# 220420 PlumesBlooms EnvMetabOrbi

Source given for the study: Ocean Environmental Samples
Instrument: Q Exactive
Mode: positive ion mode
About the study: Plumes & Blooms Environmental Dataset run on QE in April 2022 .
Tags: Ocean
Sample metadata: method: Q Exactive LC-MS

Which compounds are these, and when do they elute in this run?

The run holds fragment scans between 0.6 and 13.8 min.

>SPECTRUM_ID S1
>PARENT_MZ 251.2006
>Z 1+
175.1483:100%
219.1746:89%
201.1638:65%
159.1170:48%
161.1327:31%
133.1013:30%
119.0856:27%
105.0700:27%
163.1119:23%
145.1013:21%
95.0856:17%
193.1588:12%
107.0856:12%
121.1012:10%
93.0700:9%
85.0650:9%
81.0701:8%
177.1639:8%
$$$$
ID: The ion is C16H27O2+. Retention 10.5 min.
Fragment ions: 81.0701 = C6H9+; 85.0650 = C5H9O+; 93.0700 = C7H9+; 95.0856 = C7H11+; 105.0700 = C8H9+; 107.0856 = C8H11+; 119.0856 = C9H11+; 121.1012 = C9H13+; 133.1013 = C10H13+; 161.1327 = C12H17+ loss of C4H10O2; 163.1119 = C11H15O+ loss of C5H12O; 175.1483 = C13H19+ loss of C3H8O2; 177.1639 = C13H21+ loss of C3H6O2; 193.1588 = C13H21O+ loss of C3H6O; 201.1638 = C15H21+ loss of CH6O2; 219.1746 = C15H23O+ loss of CH4O

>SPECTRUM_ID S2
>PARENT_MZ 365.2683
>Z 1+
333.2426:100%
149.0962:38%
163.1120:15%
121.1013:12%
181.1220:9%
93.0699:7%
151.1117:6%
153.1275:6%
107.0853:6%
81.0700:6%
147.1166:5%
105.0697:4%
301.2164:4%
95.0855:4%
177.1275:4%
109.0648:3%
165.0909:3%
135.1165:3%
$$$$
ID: The ion is C22H37O4+. Retention 11.0 min.
Fragment ions: 81.0700 = C6H9+; 93.0699 = C7H9+; 105.0697 = C8H9+; 107.0853 = C8H11+; 121.1013 = C9H13+; 147.1166 = C11H15+; 149.0962 = C10H13O+; 151.1117 = C10H15O+; 153.1275 = C10H17O+; 163.1120 = C11H15O+; 181.1220 = C11H17O2+; 301.2164 = C20H29O2+ loss of C2H8O2; 333.2426 = C21H33O3+ loss of CH4O

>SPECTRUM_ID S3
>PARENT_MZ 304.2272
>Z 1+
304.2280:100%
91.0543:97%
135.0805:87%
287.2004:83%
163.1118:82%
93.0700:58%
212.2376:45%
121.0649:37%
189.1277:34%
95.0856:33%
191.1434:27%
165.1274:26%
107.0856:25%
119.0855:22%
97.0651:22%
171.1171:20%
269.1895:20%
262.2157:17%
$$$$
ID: The ion is C19H30NO2+. Retention 9.9 min.
Fragment ions: 91.0543 = C7H7+; 93.0700 = C7H9+; 95.0856 = C7H11+; 97.0651 = C6H9O+; 107.0856 = C8H11+; 119.0855 = C9H11+; 121.0649 = C8H9O+; 135.0805 = C9H11O+; 163.1118 = C11H15O+; 165.1274 = C11H17O+; 171.1171 = C13H15+; 189.1277 = C13H17O+; 191.1434 = C13H19O+; 262.2157 = C17H28NO+ loss of C2H2O; 269.1895 = C19H25O+ loss of H2O + NH3; 287.2004 = C19H27O2+ loss of NH3; 304.2280 = precursor

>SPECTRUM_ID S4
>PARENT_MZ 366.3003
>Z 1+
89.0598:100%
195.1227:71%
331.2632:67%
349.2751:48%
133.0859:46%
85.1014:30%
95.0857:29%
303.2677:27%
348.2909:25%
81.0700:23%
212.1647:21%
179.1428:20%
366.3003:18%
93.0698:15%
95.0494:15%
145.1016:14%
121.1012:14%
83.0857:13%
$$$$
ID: The ion is C22H40NO3+. Retention 10.5 min.
Fragment ions: 81.0700 = C6H9+; 83.0857 = C6H11+; 85.1014 = C6H13+; 93.0698 = C7H9+; 95.0494 = C6H7O+; 95.0857 = C7H11+; 121.1012 = C9H13+; 145.1016 = C11H13+; 179.1428 = C12H19O+; 212.1647 = C12H22NO2+; 303.2677 = C21H35O+ loss of CH5NO2; 331.2632 = C22H35O2+ loss of H2O + NH3; 348.2909 = C22H38NO2+ loss of H2O; 366.3003 = precursor

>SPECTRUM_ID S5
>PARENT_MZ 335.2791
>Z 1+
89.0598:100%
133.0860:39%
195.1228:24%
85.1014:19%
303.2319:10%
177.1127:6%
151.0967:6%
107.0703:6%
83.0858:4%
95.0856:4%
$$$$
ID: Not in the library, but it fragments like Tetraethyleneglycol monobutyl ether (CCCCOCCOCCOCCOCCO) offset by +84.0939 = +C6H12. Ion C18H39O5+, neutral C18H38O5. The link is tentative. Retention 10.2 min.
Fragment ions: 83.0858 = C6H11+; 107.0703 = C4H11O3+; 151.0967 = C6H15O4+; 195.1228 = C8H19O5+

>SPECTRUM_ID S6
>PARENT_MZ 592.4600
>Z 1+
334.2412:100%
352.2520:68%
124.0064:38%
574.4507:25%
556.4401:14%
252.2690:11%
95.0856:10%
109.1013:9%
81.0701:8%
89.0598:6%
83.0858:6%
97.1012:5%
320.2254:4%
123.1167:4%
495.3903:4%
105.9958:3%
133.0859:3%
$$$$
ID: C32H66NO6S+; most likely C32H65NO6S as [M+H]+. No structure assigned. Likely class: Fatty Acyls. Retention 13.0 min.
Ranked candidates for C32H65NO6S [M+H]+: 0.23 CC(C)CCCCCCCCCCCC(O)C(CS(=O)(=O)O)NC(=O)C(O)CCCCCCCCCCC(C)C; 0.03 CCCCCCCCCCCCCCC(O)C(CS(=O)(=O)O)NC(=O)C(O)CCCCCCCCCCCCC; 0.74 none of these
Fragment ions: 81.0701 = C6H9+; 83.0858 = C6H11+; 95.0856 = C7H11+; 97.1012 = C7H13+; 109.1013 = C8H13+; 124.0064 = C2H6NO3S+; 252.2690 = C17H34N+; 320.2254 = C16H34NO3S+; 334.2412 = C17H36NO3S+; 352.2520 = C17H38NO4S+; 556.4401 = C32H62NO4S+ loss of 2 H2O; 574.4507 = C32H64NO5S+ loss of H2O

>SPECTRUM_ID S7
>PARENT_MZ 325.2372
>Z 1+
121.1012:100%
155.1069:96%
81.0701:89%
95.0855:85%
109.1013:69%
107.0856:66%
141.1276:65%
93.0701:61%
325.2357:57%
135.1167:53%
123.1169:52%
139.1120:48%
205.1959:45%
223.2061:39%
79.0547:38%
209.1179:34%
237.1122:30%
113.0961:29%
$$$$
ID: The ion is C19H33O4+. Retention 9.7 min.
Fragment ions: 79.0547 = C6H7+; 81.0701 = C6H9+; 93.0701 = C7H9+; 95.0855 = C7H11+; 107.0856 = C8H11+; 109.1013 = C8H13+; 113.0961 = C7H13O+; 121.1012 = C9H13+; 123.1169 = C9H15+; 135.1167 = C10H15+; 139.1120 = C9H15O+; 141.1276 = C9H17O+; 155.1069 = C9H15O2+; 205.1959 = C15H25+; 209.1179 = C12H17O3+; 223.2061 = C15H27O+; 325.2357 = precursor

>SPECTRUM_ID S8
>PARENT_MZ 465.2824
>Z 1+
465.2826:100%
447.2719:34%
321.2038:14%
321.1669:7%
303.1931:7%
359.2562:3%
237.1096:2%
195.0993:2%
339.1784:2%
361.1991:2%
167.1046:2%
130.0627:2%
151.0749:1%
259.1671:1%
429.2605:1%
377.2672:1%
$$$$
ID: C24H42NaO7+; most likely C24H42O7 as [M+Na]+. No structure assigned. Retention 9.5 min.
Fragment ions: 167.1046 = C8H16NaO2+; 195.0993 = C9H16NaO3+; 237.1096 = C11H18NaO4+; 303.1931 = C17H28NaO3+; 321.1669 = C16H26NaO5+; 321.2038 = C17H30NaO4+; 339.1784 = C16H28NaO6+; 359.2562 = C21H36NaO3+; 361.1991 = C19H30NaO5+; 447.2719 = C24H40NaO6+ loss of H2O; 465.2826 = precursor

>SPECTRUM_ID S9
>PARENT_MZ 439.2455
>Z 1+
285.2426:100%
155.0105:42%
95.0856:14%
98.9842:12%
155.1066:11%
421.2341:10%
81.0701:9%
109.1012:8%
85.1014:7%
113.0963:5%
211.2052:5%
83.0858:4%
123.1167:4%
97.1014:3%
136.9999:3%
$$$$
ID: The ion is C20H40O8P+. Likely class: Glycerophospholipids. Retention 10.2 min.
Fragment ions: 81.0701 = C6H9+; 83.0858 = C6H11+; 85.1014 = C6H13+; 95.0856 = C7H11+; 98.9842 = H4O4P+; 109.1012 = C8H13+; 113.0963 = C7H13O+; 123.1167 = C9H15+; 155.0105 = C3H8O5P+; 155.1066 = C9H15O2+; 211.2052 = C14H27O+; 285.2426 = C17H33O3+; 421.2341 = C20H38O7P+ loss of H2O

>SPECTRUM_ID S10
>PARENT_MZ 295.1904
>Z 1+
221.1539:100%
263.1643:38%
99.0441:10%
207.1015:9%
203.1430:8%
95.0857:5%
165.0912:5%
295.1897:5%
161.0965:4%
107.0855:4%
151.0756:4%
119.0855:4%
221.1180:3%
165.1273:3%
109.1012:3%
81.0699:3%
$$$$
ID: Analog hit: Methyl jasmonate | CCC=CCC1C(=O)CCC1CC(=O)OC | [M+H]+ | delta +70.0419 | +C4H6O. Likely C17H26O4, observed as [M+H]+. The link is tentative. Retention 9.7 min.
Fragment ions: 81.0699 = C6H9+; 95.0857 = C7H11+; 107.0855 = C8H11+; 109.1012 = C8H13+; 119.0855 = C9H11+; 151.0756 = C9H11O2+; 161.0965 = C11H13O+; 165.0912 = C10H13O2+; 165.1273 = C11H17O+; 203.1430 = C14H19O+ loss of C3H8O3; 207.1015 = C12H15O3+ loss of C5H12O; 221.1180 = C13H17O3+ loss of C4H10O; 221.1539 = C14H21O2+ loss of C3H6O2; 263.1643 = C16H23O3+ loss of CH4O; 295.1897 = precursor

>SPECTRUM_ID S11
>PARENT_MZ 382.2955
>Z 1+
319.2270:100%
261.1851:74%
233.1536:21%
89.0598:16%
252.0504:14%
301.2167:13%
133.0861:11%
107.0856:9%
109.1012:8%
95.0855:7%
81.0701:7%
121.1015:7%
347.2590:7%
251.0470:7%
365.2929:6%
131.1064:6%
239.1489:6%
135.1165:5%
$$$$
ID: C22H40NO4+; most likely C22H36O4 as [M+NH4]+. No structure assigned. Retention 9.8 min.
Fragment ions: 81.0701 = C6H9+; 95.0855 = C7H11+; 107.0856 = C8H11+; 109.1012 = C8H13+; 121.1015 = C9H13+; 131.1064 = C7H15O2+; 135.1165 = C10H15+; 301.2167 = C20H29O2+ loss of C2H11NO2; 319.2270 = C20H31O3+ loss of C2H9NO; 347.2590 = C22H35O3+ loss of H2O + NH3

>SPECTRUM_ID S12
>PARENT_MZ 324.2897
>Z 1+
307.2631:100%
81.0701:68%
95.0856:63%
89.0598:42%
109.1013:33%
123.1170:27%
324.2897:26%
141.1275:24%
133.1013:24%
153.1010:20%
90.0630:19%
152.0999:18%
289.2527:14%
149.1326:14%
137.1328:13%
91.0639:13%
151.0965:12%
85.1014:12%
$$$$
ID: The ion is C20H38NO2+. Retention 10.5 min.
Fragment ions: 81.0701 = C6H9+; 85.1014 = C6H13+; 95.0856 = C7H11+; 109.1013 = C8H13+; 123.1170 = C9H15+; 133.1013 = C10H13+; 137.1328 = C10H17+; 141.1275 = C9H17O+; 149.1326 = C11H17+; 289.2527 = C20H33O+ loss of H2O + NH3; 307.2631 = C20H35O2+ loss of NH3; 324.2897 = precursor

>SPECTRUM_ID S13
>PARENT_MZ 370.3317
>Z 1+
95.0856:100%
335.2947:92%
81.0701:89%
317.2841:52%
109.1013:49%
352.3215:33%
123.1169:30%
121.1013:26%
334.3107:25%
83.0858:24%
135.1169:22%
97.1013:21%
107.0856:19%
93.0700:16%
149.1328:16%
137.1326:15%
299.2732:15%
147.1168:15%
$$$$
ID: The ion is C22H44NO3+. Retention 10.4 min.
Fragment ions: 81.0701 = C6H9+; 83.0858 = C6H11+; 93.0700 = C7H9+; 95.0856 = C7H11+; 97.1013 = C7H13+; 107.0856 = C8H11+; 109.1013 = C8H13+; 121.1013 = C9H13+; 123.1169 = C9H15+; 135.1169 = C10H15+; 137.1326 = C10H17+; 147.1168 = C11H15+; 149.1328 = C11H17+; 299.2732 = C22H35+ loss of H9NO3; 317.2841 = C22H37O+ loss of 2 H2O + NH3; 334.3107 = C22H40NO+ loss of 2 H2O; 335.2947 = C22H39O2+ loss of H2O + NH3; 352.3215 = C22H42NO2+ loss of H2O

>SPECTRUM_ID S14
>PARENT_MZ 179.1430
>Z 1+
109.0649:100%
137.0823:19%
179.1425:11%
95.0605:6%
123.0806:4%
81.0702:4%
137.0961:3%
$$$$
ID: C12H19O+; most likely C12H18O as [M+H]+. No structure assigned. Likely class: Phenols. Retention 10.7 min.
Ranked candidates for C12H18O [M+H]+: 0.47 Amylmetacresol, CCCCCc1ccc(C)cc1O; 0.05 2-[(Z)-hex-2-enyl]-3-methylcyclopent-2-en-1-one, CCCC=CCC1=C(C)CCC1=O; 0.48 none of these
Fragment ions: 81.0702 = C6H9+ loss of C6H10O; 109.0649 = C7H9O+ loss of C5H10; 123.0806 = C8H11O+ loss of C4H8; 179.1425 = precursor
